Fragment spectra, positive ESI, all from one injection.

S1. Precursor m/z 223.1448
**strong** 163.1115 [C11H15O+ (CH4N2O lost)]
**medium** 121.0632 / 123.0808 [C8H11O+] / 147.0798 [C10H11O+ (C2H8N2O lost)]
**weak** 43.0541 / 52.9401 / 57.0691 / 61.0387 / 83.9288 / 91.0560 / 100.9296 / 103.0514 / 105.0692 / 107.0490 [C7H7O+] / 119.0441 / 119.0858 / 135.0422 / 135.0778 / 135.1178 / 148.0888 / 149.9038 / 153.0873 / 162.9057 / 173.9094 / 205.9851
Annotation: Ion formula C12H19N2O2+; adduct and structure open. Estimated probability 0.98.

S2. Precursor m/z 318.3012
**strong** 270.2786 [C17H36NO+ (CH4O2 lost)] / 318.2990 [C18H40NO3+ (precursor)]
**medium** 43.0544 [C3H7+] / 56.0495 [C3H6N+] / 57.0701 [C4H9+] / 58.0653 [C3H8N+] / 71.0861 [C5H11+] / 74.0598 [C3H8NO+] / 88.0753 [C4H10NO+] / 118.0855 [C5H12NO2+] / 122.0811 [C4H12NO3+] / 300.2883 [C18H38NO2+ (H2O lost)]
**weak** 44.0501 / 60.0441 [C2H6NO+] / 69.0702 / 72.0441 / 83.0846 / 85.1003 / 86.0623 / 89.0783 / 93.0680 / 95.0471 / 97.1018 / 109.1038 / 123.0768 / 153.0579 / 164.8680 / 173.1269 / 183.8963 / 245.1911 / 249.8250 / 256.2631 [C16H34NO+ (C2H6O2 lost)] / 257.2576 / 271.2824 / 300.2021 / 301.1444
Annotation: Ion formula C18H40NO3+; adduct and structure open. Likely class: Organonitrogen compounds. Estimated probability 0.98.

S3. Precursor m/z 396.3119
**strong** 85.0282 [C4H5O2+] / 396.3091 [C23H42NO4+ (precursor)]
**medium** 60.0811 [C3H10N+] / 69.0693 [C5H9+] / 83.0850 [C6H11+] / 144.1000
**weak** 43.0551 / 55.0544 [C4H7+] / 57.0339 / 57.0699 / 81.0703 / 84.0876 / 95.0844 / 97.0653 / 97.1011 [C7H13+] / 99.0812 / 109.1000 / 111.1151 / 113.0910 / 118.0830 / 123.1157 / 133.0271 / 133.0992 / 137.1339 / 147.1154 / 151.1093 / 165.1261 / 177.1604 / 189.1258 / 207.9803 / 217.1931 / 227.1288 / 235.2039 / 254.9403 / 308.8176 / 315.0233
Annotation: Ion formula C23H42NO4+; adduct and structure open. Likely class: Fatty Acyls. Estimated probability 1.00.

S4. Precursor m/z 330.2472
**strong** 55.0547 [C4H7+] / 57.0703 [C4H9+] / 61.0110 [C2H5S+] / 67.0550 [C5H7+] / 69.0701 [C5H9+] / 81.0702 [C6H9+] / 83.0858 [C6H11+] / 95.0853 [C7H11+] / 97.1010 [C7H13+] / 109.1009 [C8H13+] / 111.1180 / 119.0849 [C9H11+] / 121.1010 [C9H13+] / 123.1164 [C9H15+] / 133.1002 [C10H13+] / 137.0949 / 147.1171 [C11H15+] / 193.1946 [C14H25+] / 217.1957 [C16H25+]
**medium** 43.0180 [C2H3O+] / 43.0545 [C3H7+] / 71.0854 [C5H11+] / 93.0688 [C7H9+] / 105.0696 [C8H9+] / 107.0845 [C8H11+] / 135.1165 [C10H15+] / 137.1332 [C10H17+] / 139.1120 [C9H15O+] / 151.1487 [C11H19+] / 155.0679 / 161.1311 / 165.1272 [C11H17O+] / 175.1474 [C13H19+] / 191.1800 [C14H23+] / 235.2053 [C16H27O+ (C2H9NOS lost)] / 313.2184 [C18H33O2S+ (NH3 lost)]
Annotation: Formula only (level 4): C18H35NO2S, [M+H]+.

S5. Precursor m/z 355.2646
**strong** 355.2625 [C24H35O2+ (precursor)]
**medium** 95.0855 [C7H11+] / 107.0847 [C8H11+] / 119.0849 [C9H11+] / 121.1011 [C9H13+] / 133.1009 [C10H13+] / 145.1011 [C11H13+] / 147.1164 [C11H15+] / 159.1173 [C12H15+] / 161.1329 [C12H17+] / 199.1483 [C15H19+] / 209.1333 / 211.1484 [C16H19+] / 213.1638 [C16H21+] / 227.1785 [C17H23+] / 245.1537 [C16H21O2+] / 273.1840 [C18H25O2+ (C6H10 lost)] / 337.2487
**weak** 81.0704 [C6H9+] / 83.0850 [C6H11+] / 101.0597 [C5H9O2+] / 105.0695 [C8H9+] / 109.1013 [C8H13+] / 131.0853 [C10H11+] / 157.1001 [C12H13+] / 181.1227 [C11H17O2+] / 185.1338 / 193.1226 [C12H17O2+] / 225.1634 [C17H21+] / 227.1413 / 241.1936 / 247.1676 / 254.2045 / 259.1679 [C17H23O2+ (C7H12 lost)] / 261.1838 [C17H25O2+ (C7H10 lost)] / 319.2420 [C24H31+ (2 H2O lost)]
Annotation: Ion formula C24H35O2+; adduct and structure open. Estimated probability 1.00.

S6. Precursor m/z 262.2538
**strong** 82.0654 [C5H8N+] / 262.2526 [C18H32N+ (precursor)]
**medium** 55.0545 [C4H7+] / 67.0546 [C5H7+] / 79.0543 [C6H7+] / 81.0692 [C6H9+] / 93.0695 [C7H9+] / 95.0854 [C7H11+] / 96.0801 [C6H10N+]
**weak** 43.0541 / 44.0499 [C2H6N+] / 65.0344 / 67.0429 / 68.0579 / 69.0691 [C5H9+] / 70.0659 [C4H8N+] / 80.0490 [C5H6N+] / 81.0579 / 83.0856 [C6H11+] / 84.0812 / 84.9579 / 91.0505 / 94.0648 [C6H8N+] / 107.0834 / 108.9617 / 110.0939 / 113.9767 / 121.1010 [C9H13+] / 123.1180 / 135.1153 / 147.1158 [C11H15+] / 202.8529 / 203.1768 / 214.2142 / 230.2006 / 260.2363
Annotation: Ion formula C18H32N+; adduct and structure open. Estimated probability 0.97.

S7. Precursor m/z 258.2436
**strong** 43.0546 [C3H7+] / 44.0498 [C2H6N+] / 57.0701 [C4H9+] / 62.0605 [C2H8NO+] / 72.0443 [C3H6NO+] / 230.2482 [C14H32NO+ (CO lost)] / 240.2318 [C15H30NO+ (H2O lost)]
**medium** 58.0659 [C3H8N+] / 71.0859 [C5H11+] / 85.1007 [C6H13+] / 164.8728 / 212.2360 / 258.2439 [C15H32NO2+ (precursor)]
**weak** 45.0526 / 51.9408 / 52.9468 / 84.9594 / 86.0597 / 90.0557 / 104.1068 / 119.8754 / 120.0889 / 129.8777 / 168.8665 / 170.8732 / 170.9861 / 175.0170 / 184.8624 / 198.9440 / 241.2373
Annotation: Likely formula C15H31NO2 ([M+H]+, ion C15H32NO2+). Estimated probability 0.98.
Possible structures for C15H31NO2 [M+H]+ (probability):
  0.12 CCCCCCCCCCCCN(C=O)CCO (in silico)
  0.88 something else

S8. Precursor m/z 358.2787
**strong** 55.0544 [C4H7+] / 57.0696 [C4H9+] / 61.0112 [C2H5S+] / 67.0544 [C5H7+] / 69.0695 [C5H9+] / 83.0857 [C6H11+] / 93.0689 [C7H9+] / 95.0858 [C7H11+] / 97.1010 [C7H13+] / 107.0854 [C8H11+] / 109.1007 [C8H13+] / 111.1178 / 119.0838 / 121.0996 / 123.1161 [C9H15+] / 133.1009 [C10H13+] / 137.1328 [C10H17+] / 147.1160 [C11H15+] / 149.1324 [C11H17+] / 151.1091 / 175.1485 [C13H19+] / 221.2242 / 245.2279 / 263.2353 / 341.2496 [C20H37O2S+ (NH3 lost)] / 342.2516
**medium** 57.0344 [C3H5O+] / 71.0854 [C5H11+] / 85.1003 [C6H13+] / 97.0642 [C6H9O+] / 105.0700 [C8H9+] / 137.0937 / 151.1482 [C11H19+] / 161.1308 / 165.1634 [C12H21+] / 219.2083
Annotation: Level 4: C20H39NO2S | [M+H]+.

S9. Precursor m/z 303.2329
**strong** 43.0544 [C3H7+] / 55.0539 [C4H7+] / 67.0546 [C5H7+] / 81.0701 [C6H9+] / 91.0542 [C7H7+] / 95.0844 / 105.0685 / 107.0861 [C8H11+] / 117.0690 [C9H9+] / 121.1011 [C9H13+] / 123.1143 / 131.0854 [C10H11+] / 133.1029 / 145.1000 / 147.0793 / 147.1148 / 149.0959 [C10H13O+] / 157.0989 / 164.8867 / 173.0922 / 173.1312 / 175.1474 [C13H19+] / 189.1618 / 201.1270 [C14H17O+] / 201.1639 [C15H21+] / 219.1387 / 233.1532 [C15H21O2+ (C5H10 lost)] / 239.1755 / 303.2298 [C20H31O2+ (precursor)]
**medium** 97.0995 / 128.9999 / 141.0709 / 185.1335 / 197.1318 / 201.0047 / 213.1663
Annotation: Ion formula C20H31O2+; adduct and structure open. Estimated probability 1.00.

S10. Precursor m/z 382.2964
**strong** 57.0692 [C4H9+] / 69.0704 [C5H9+] / 81.0698 [C6H9+] / 93.0702 [C7H9+] / 95.0855 [C7H11+] / 109.1001 [C8H13+] / 121.0656 [C8H9O+] / 123.1147 / 147.0770 / 151.1451 / 157.0988 / 161.1330 [C12H17+] / 175.1127 / 189.1291 / 189.1610 / 203.1375 / 207.2116 / 217.1584 / 235.2048 [C16H27O+] / 247.1687 / 280.2314 / 301.2524 [C21H33O+ (CH7NO3 lost)] / 302.2545 / 329.2465 [C22H33O2+ (2 H2O + NH3 lost)] / 347.2565 [C22H35O3+ (H2O + NH3 lost)]
**medium** 67.0542 [C5H7+] / 83.0848 [C6H11+] / 97.0994 / 105.0687 / 137.1317 [C10H17+] / 161.0623 / 179.0668 / 231.1720 / 233.1522 / 303.2627 / 346.2836
Annotation: Ion formula C22H40NO4+; adduct and structure open. Estimated probability 0.97.

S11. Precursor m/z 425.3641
**strong** 389.3403 [C26H45O2+ (2 H2O lost)]
**medium** 69.0690 [C5H9+] / 121.1015 [C9H13+] / 139.1107 [C9H15O+] / 198.0329 / 212.0481 / 240.0812 / 263.2366 [C18H31O+] / 310.1572 / 311.1670 / 361.3457 [C25H45O+ (CH2O2 + H2O lost)] / 371.3311 [C26H43O+ (3 H2O lost)] / 390.3417
**weak** 57.0702 / 71.0863 / 81.0707 / 83.0506 / 83.0849 [C6H11+] / 95.0841 / 97.1003 / 107.0860 / 109.1004 [C8H13+] / 113.0950 [C7H13O+] / 125.0968 / 135.1156 / 141.9712 / 147.1162 [C11H15+] / 155.9863 / 170.0030 / 184.0175 / 187.1462 / 187.9754 / 226.0659 / 277.2527 / 291.2296 / 407.3486
Annotation: Likely formula C26H48O4 ([M+H]+, ion C26H49O4+). Likely class: Fatty Acyls. Estimated probability 0.96.

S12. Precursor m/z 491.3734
**strong** 67.0555 / 69.0692 [C5H9+] / 71.0488 [C4H7O+] / 81.0701 [C6H9+] / 93.0696 [C7H9+] / 95.0848 [C7H11+] / 105.0704 [C8H9+] / 109.1002 [C8H13+] / 119.0855 [C9H11+] / 121.1008 [C9H13+] / 123.1173 [C9H15+] / 125.0594 [C7H9O2+] / 127.0754 [C7H11O2+] / 133.1003 [C10H13+] / 163.1477 [C12H19+] / 167.1064 [C10H15O2+] / 175.1469 / 187.1475 [C14H19+] / 189.1635 [C14H21+] / 205.1589 [C14H21O+] / 223.1700 / 235.1687 [C15H23O2+] / 237.1843 [C15H25O2+] / 277.2151 [C18H29O2+] / 317.2479 [C21H33O2+] / 327.2314 / 333.2784 [C22H37O2+] / 341.2446 / 357.2772 [C24H37O2+] / 375.3242 [C25H43O2+] / 377.2670 [C23H37O4+] / 391.2835 [C24H39O4+] / 437.3397 [C30H45O2+ (3 H2O lost)] / 455.3504 [C30H47O3+ (2 H2O lost)] / 473.3630 [C30H49O4+ (H2O lost)] / 491.3708 [C30H51O5+ (precursor)]
Annotation: Ion formula C30H51O5+; adduct and structure open. Estimated probability 0.96.

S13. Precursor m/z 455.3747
**strong** 57.0695 [C4H9+] / 83.0852 [C6H11+] / 97.1005 [C7H13+] / 263.2365 [C18H31O+] / 377.3402 [C25H45O2+ (C2H6O3 lost)] / 395.3514 [C25H47O3+ (C2H4O2 lost)] / 401.3407 [C27H45O2+ (3 H2O lost)] / 419.3510 [C27H47O3+ (2 H2O lost)]
**medium** 69.0702 [C5H9+] / 71.0855 [C5H11+] / 81.0696 [C6H9+] / 95.0857 [C7H11+] / 99.0797 [C6H11O+] / 109.1010 [C8H13+] / 111.1165 [C8H15+] / 123.1164 [C9H15+] / 125.1331 [C9H17+] / 135.1163 [C10H15+] / 137.0966 [C9H13O+] / 137.1328 [C10H17+] / 149.1328 [C11H17+] / 153.1267 [C10H17O+] / 155.1063 [C9H15O2+] / 161.1317 [C12H17+] / 245.2250 [C18H29+] / 265.2525 [C18H33O+] / 279.2675 [C19H35O+] / 281.2453 / 331.3369 [C24H43+] / 349.3462 [C24H45O+] / 359.3316 [C25H43O+ (C2H8O4 lost)] / 378.3434 / 383.3294 [C27H43O+ (H8O4 lost)] / 391.3550 [C26H47O2+ (CH2O2 + H2O lost)] / 396.3529 / 402.3430
Annotation: Likely formula C27H50O5 ([M+H]+, ion C27H51O5+). Estimated probability 0.71.

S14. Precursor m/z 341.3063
**strong** 43.0547 [C3H7+] / 57.0340 [C3H5O+] / 57.0703 [C4H9+] / 71.0858 [C5H11+] / 83.0858 [C6H11+] / 85.1012 [C6H13+] / 95.0857 [C7H11+] / 341.3050 [C21H41O3+ (precursor)]
**medium** 55.0549 [C4H7+] / 67.0545 [C5H7+] / 69.0698 [C5H9+] / 81.0701 [C6H9+] / 97.1007 [C7H13+] / 109.1011 [C8H13+] / 111.1163 [C8H15+] / 285.2783 [C18H37O2+ (C3H4O lost)]
**weak** 41.0391 / 58.0729 / 71.0485 / 83.0483 / 89.0603 / 97.0647 / 99.1153 / 103.0746 [C5H11O2+] / 121.1019 / 123.1157 [C9H15+] / 130.1578 / 131.1058 / 137.1328 / 158.9738 / 163.1460 / 173.1534 / 187.0045 / 201.0216 / 267.2669 / 323.2240
Annotation: Ion formula C21H41O3+; adduct and structure open. Estimated probability 1.00.

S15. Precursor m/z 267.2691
**strong** 43.0547 [C3H7+] / 57.0700 [C4H9+] / 71.0858 [C5H11+] / 95.0855 [C7H11+]
**medium** 41.0391 [C3H5+] / 55.0544 [C4H7+] / 67.0542 [C5H7+] / 69.0700 [C5H9+] / 81.0697 [C6H9+] / 83.0851 [C6H11+] / 85.1008 [C6H13+] / 97.1001 [C7H13+] / 109.1008 [C8H13+]
**weak** 43.0182 / 58.0655 / 71.0491 / 85.0495 / 85.0641 / 99.0805 / 123.1181 / 137.1320 / 212.0255
Annotation: Ion formula C18H35O+; adduct and structure open. Likely class: Fatty Acyls. Estimated probability 1.00.

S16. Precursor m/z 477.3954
**strong** 81.0705 [C6H9+] / 417.3730 [C28H49O2+ (C2H4O2 lost)] / 441.3711 [C30H49O2+ (2 H2O lost)] / 459.3843 [C30H51O3+ (H2O lost)] / 477.3919 [C30H53O4+ (precursor)]
**medium** 56.0565 / 57.0706 [C4H9+] / 93.0672 / 95.0855 [C7H11+] / 97.0996 / 111.1159 [C8H15+] / 133.0993 / 135.0807 [C9H11O+] / 137.0954 [C9H13O+] / 147.1161 [C11H15+] / 149.0970 / 163.1490 / 179.1779 / 191.1821 / 205.1567 / 235.1712 / 242.1627 / 281.0482 / 317.2456 / 319.2656 / 329.2517 / 333.2780 [C22H37O2+] / 337.2794 / 343.2618 / 363.3241 [C24H43O2+] / 418.3735 / 423.3574 / 427.8185 / 431.3864 [C29H51O2+ (CH2O2 lost)] / 442.3705 / 460.3860
Annotation: Ion formula C30H53O4+; adduct and structure open. Estimated probability 0.99.

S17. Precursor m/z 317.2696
**strong** 41.0398 / 43.0549 [C3H7+] / 57.0694 [C4H9+] / 58.0728 / 69.0698 [C5H9+] / 71.0856 [C5H11+] / 81.0700 [C6H9+] / 83.0857 [C6H11+] / 95.0856 [C7H11+] / 97.1016 [C7H13+] / 107.0840 / 109.0996 / 123.1164 [C9H15+] / 125.0956 [C8H13O+] / 133.0998 / 135.1146 / 161.1324 [C12H17+]
**medium** 55.0539 [C4H7+] / 79.0546 [C6H7+] / 110.1030 / 119.0833 / 121.0998 / 126.9812 / 141.1274 [C9H17O+] / 151.1112 [C10H15O+] / 152.0773 / 153.1274 [C10H17O+] / 155.0821 / 179.1457 / 181.0522 / 185.0942 / 191.1443 / 203.1787 [C15H23+] / 207.1735 / 223.0647 / 241.0739
Annotation: Ion formula C18H37O4+; adduct and structure open. Estimated probability 1.00.

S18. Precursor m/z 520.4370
**strong** 81.0701 [C6H9+] / 95.0855 [C7H11+] / 109.1011 [C8H13+] / 123.1171 [C9H15+] / 137.1325 [C10H17+] / 155.1053 / 223.1691 [C14H23O2+] / 251.2003 [C16H27O2+] / 279.2319 [C18H31O2+] / 467.3886 [C32H51O2+ (2 H2O + NH3 lost)] / 485.3993 [C32H53O3+ (H2O + NH3 lost)] / 503.4079 [C32H55O4+ (NH3 lost)]
**medium** 57.0704 [C4H9+] / 67.0532 [C5H7+] / 69.0704 [C5H9+] / 83.0858 [C6H11+] / 93.0687 / 97.1008 [C7H13+] / 104.1068 [C5H14NO+] / 107.0842 / 121.1008 [C9H13+] / 135.1168 [C10H15+] / 151.1468 / 163.1474 [C12H19+] / 167.1052 / 184.0730 [C9H12O4+•] / 205.1582 [C14H21O+] / 239.1622 / 243.2107 [C18H27+] / 347.2943 [C23H39O2+] / 349.3049 / 355.2633 / 359.2954 [C24H39O2+] / 391.2838 [C24H39O4+] / 443.3868 [C30H51O2+ (C2H7NO2 lost)] / 504.4100
Annotation: Tentative composition C32H58NO4+. Estimated probability 0.81.

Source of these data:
Organism: Homo sapiens
Mass spectrometer: 6545 Q-TOF LC/MS
Study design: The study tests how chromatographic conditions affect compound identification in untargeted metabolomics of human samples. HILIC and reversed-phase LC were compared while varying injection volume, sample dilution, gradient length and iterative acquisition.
Dose: 10 uL injection
Data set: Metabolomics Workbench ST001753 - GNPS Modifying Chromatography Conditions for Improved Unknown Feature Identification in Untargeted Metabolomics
Keywords: GNPS
